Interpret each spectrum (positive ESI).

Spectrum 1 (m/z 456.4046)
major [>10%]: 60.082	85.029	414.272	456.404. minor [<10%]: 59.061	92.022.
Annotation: The ion is C27H54NO4+. Class: Fatty Acyls. Confidence 1.00. RT = 371 s.
Annotated peaks: 456.404: C27H54NO4+ (precursor) | 85.029: C4H5O2+ | 60.082: C3H10N+

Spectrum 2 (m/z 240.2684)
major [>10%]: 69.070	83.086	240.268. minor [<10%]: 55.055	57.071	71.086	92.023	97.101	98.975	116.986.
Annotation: The ion is C16H34N+. Confidence 1.00. RT = 364 s.
Annotated peaks: 240.268: C16H34N+ (precursor) | 97.101: C7H13+ | 83.086: C6H11+ | 71.086: C5H11+ | 69.070: C5H9+ | 57.071: C4H9+ | 55.055: C4H7+

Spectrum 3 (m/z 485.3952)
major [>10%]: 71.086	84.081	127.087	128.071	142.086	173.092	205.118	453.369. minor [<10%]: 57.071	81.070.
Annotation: Likely formula C27H52N2O5 ([M+H]+, ion C27H53N2O5+). Class: Carboxylic acids and derivatives. Confidence 0.97. RT = 376 s.
Annotated peaks: 453.369: C26H49N2O4+ | 173.092: C7H13N2O3+ | 142.086: C7H12NO2+ | 128.071: C6H10NO2+ | 127.087: C6H11N2O+ | 84.081: C5H10N+ | 81.070: C6H9+ | 71.086: C5H11+ | 57.071: C4H9+

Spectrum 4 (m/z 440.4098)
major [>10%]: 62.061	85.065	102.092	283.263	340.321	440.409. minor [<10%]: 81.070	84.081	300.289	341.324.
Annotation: Likely formula C27H53NO3 ([M+H]+, ion C27H54NO3+). Confidence 0.97. RT = 375 s.
Annotated peaks: 440.409: C27H54NO3+ (precursor) | 340.321: C21H42NO2+ | 300.289: C18H38NO2+ | 283.263: C18H35O2+ | 102.092: C5H12NO+ | 85.065: C5H9O+ | 84.081: C5H10N+ | 81.070: C6H9+ | 62.061: C2H8NO+
Ranked candidates for C27H53NO3 [M+H]+: 0.20 CCCCCCCCCCCCCCCC(=O)OCCN1C(C)(C)CC(O)CC1(C)C (in silico) | 0.80 other

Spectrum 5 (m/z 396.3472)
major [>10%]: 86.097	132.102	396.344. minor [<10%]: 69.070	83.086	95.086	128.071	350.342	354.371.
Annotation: Likely formula C24H45NO3 ([M+H]+, ion C24H46NO3+). Confidence 0.96. RT = 369 s.
Annotated peaks: 396.344: C24H46NO3+ (precursor) | 350.342: C23H44NO+ | 132.102: C6H14NO2+ | 128.071: C6H10NO2+ | 95.086: C7H11+ | 86.097: C5H12N+ | 83.086: C6H11+ | 69.070: C5H9+

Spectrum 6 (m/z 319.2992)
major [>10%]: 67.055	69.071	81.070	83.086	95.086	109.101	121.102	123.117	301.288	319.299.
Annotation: The ion is C22H39O+. Confidence 1.00. RT = 381 s.
Annotated peaks: 319.299: C22H39O+ (precursor) | 123.117: C9H15+ | 121.102: C9H13+ | 109.101: C8H13+ | 95.086: C7H11+ | 83.086: C6H11+ | 81.070: C6H9+ | 69.071: C5H9+ | 67.055: C5H7+

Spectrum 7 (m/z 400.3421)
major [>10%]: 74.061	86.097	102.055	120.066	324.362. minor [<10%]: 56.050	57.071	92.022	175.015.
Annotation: The ion is C23H46NO4+. Confidence 1.00. RT = 370 s.
Annotated peaks: 120.066: C4H10NO3+ | 102.055: C4H8NO2+ | 86.097: C5H12N+ | 74.061: C3H8NO+ | 57.071: C4H9+ | 56.050: C3H6N+

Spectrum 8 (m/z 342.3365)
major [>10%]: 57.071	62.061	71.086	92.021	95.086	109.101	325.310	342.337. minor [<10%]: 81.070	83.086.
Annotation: Lipid: NAE 19:0 (C21H43NO2, [M+H]+). RT = 371 s.
Annotated peaks: 342.337: C21H44NO2+ (precursor) | 109.101: C8H13+ | 95.086: C7H11+ | 83.086: C6H11+ | 81.070: C6H9+ | 71.086: C5H11+ | 62.061: C2H8NO+ | 57.071: C4H9+

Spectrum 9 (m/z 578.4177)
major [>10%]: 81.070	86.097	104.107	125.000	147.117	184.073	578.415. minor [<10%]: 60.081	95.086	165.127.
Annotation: [M+H]+ of LPC 22:1, C30H60NO7P (rule-based lipid annotation). RT = 384 s.
Annotated peaks: 578.415: C30H61NO7P+ (precursor) | 184.073: C5H15NO4P+ | 165.127: C11H17O+ | 147.117: C11H15+ | 125.000: C2H6O4P+ | 104.107: C5H14NO+ | 95.086: C7H11+ | 86.097: C5H12N+ | 81.070: C6H9+ | 60.081: C3H10N+

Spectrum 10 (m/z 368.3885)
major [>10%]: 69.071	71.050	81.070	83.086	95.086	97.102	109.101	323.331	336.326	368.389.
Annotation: The ion is C24H50NO+. Confidence 0.92. RT = 378 s.
Annotated peaks: 368.389: C24H50NO+ (precursor) | 323.331: C22H43O+ | 109.101: C8H13+ | 97.102: C7H13+ | 95.086: C7H11+ | 83.086: C6H11+ | 81.070: C6H9+ | 71.050: C4H7O+ | 69.071: C5H9+

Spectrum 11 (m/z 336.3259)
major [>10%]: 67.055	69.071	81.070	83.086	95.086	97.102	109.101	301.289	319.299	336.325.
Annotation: The ion is C22H42NO+. Confidence 0.99. Co-elutes with scan 10, which gives this ion as a fragment: possibly formed in the source. RT = 379 s.
Annotated peaks: 336.325: C22H42NO+ (precursor) | 319.299: C22H39O+ | 301.289: C22H37+ | 109.101: C8H13+ | 97.102: C7H13+ | 95.086: C7H11+ | 83.086: C6H11+ | 81.070: C6H9+ | 69.071: C5H9+ | 67.055: C5H7+

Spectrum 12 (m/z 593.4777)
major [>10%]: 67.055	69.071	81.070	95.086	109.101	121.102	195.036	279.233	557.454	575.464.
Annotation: Best ion formula, uncertain: C36H65O6+. Confidence 0.76. RT = 371 s.
Annotated peaks: 279.233: C18H31O2+ | 121.102: C9H13+ | 109.101: C8H13+ | 95.086: C7H11+ | 81.070: C6H9+ | 69.071: C5H9+ | 67.055: C5H7+

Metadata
Source: Homo sapiens
Acquired on: Q-Exactive MS
Study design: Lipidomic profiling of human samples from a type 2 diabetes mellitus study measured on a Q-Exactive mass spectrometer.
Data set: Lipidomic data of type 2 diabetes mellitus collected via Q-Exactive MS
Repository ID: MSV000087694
